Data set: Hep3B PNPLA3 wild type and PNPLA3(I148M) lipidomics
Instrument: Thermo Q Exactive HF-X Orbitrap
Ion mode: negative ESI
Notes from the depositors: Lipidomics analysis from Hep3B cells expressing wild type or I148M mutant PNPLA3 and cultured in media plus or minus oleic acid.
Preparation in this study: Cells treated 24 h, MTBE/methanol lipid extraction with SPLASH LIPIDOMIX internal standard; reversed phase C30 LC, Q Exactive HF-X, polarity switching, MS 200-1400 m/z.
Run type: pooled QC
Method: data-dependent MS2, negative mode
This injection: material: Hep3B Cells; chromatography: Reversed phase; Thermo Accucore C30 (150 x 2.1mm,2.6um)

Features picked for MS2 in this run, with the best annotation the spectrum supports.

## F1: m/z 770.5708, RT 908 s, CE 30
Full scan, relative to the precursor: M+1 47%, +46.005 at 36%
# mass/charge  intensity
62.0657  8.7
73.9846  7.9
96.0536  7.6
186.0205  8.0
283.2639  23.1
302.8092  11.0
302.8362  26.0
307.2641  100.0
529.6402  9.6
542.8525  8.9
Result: Assigned ions: 307.2641 C20H35O2-, 283.2639 C18H35O2-. Lipid PE 38:2 (C43H82NO8P, [M-H]-); chains and positions are not fixed. Estimated probability 0.91.

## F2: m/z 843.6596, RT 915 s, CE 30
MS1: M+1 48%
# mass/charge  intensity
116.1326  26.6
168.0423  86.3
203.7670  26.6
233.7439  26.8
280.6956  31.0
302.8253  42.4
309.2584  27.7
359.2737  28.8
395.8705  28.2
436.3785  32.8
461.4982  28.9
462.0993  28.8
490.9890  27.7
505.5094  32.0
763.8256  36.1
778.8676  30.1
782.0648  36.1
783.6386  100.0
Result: sphingomyelin; SM 41:2;O2; C46H91N2O6P; [M+HCOO]-. Sum composition; the individual chains are not resolved.

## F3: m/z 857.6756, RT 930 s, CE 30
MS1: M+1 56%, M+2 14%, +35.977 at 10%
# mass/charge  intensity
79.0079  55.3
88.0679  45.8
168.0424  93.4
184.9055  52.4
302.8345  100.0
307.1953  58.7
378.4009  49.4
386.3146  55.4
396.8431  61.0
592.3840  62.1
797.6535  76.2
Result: Peaks explained: 797.6535 C46H90N2O6P-, 168.0424 C4H11NO4P-. [M+HCOO]- of SM 42:2;O2, C47H93N2O6P (rule-based lipid annotation). Only the total of carbons and double bonds is known.

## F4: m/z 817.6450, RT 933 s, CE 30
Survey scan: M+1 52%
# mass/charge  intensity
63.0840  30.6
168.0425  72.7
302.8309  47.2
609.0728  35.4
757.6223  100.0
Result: Assigned ions: 757.6223 C43H86N2O6P-, 168.0425 C4H11NO4P-. Level 3: SM 39:1;O2 | C44H89N2O6P | [M+HCOO]-.

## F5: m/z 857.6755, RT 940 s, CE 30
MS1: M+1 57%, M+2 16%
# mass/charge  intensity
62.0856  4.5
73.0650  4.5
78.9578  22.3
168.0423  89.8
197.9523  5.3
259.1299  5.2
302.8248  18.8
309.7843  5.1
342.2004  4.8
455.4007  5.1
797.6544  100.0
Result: Fragments: 797.6544 C46H90N2O6P-, 259.1299 C11H19N2O5-, 168.0423 C4H11NO4P-, 73.0650 C4H9O-. SM 42:2;O2, C47H93N2O6P, [M+HCOO]-; sphingomyelin by its class-specific fragments.

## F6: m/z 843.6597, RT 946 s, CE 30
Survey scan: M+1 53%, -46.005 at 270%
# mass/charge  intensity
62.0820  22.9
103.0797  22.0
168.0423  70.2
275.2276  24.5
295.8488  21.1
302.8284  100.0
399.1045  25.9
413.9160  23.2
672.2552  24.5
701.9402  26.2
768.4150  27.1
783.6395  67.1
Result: sphingomyelin; SM 41:2;O2; C46H91N2O6P; [M+HCOO]-. Only the total of carbons and double bonds is known.

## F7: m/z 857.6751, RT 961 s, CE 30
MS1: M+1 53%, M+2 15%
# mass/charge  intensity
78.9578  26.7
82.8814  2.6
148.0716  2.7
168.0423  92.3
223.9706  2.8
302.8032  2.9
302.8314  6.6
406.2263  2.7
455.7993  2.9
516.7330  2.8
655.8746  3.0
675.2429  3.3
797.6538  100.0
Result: Peaks explained: 797.6538 C46H90N2O6P-, 168.0423 C4H11NO4P-. [M+HCOO]- of SM 42:2;O2, C47H93N2O6P (rule-based lipid annotation).

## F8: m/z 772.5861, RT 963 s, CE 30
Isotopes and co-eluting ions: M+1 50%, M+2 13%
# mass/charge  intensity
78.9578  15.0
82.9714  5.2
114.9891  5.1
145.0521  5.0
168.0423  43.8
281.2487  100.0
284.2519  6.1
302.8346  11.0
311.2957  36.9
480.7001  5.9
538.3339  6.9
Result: Peaks explained: 311.2957 C20H39O2-, 281.2487 C18H33O2-, 168.0423 C4H11NO4P-. Likely formula C43H84NO8P ([M-H]-, ion C43H83NO8P-). Class: Glycerophospholipids. Estimated probability 0.98.
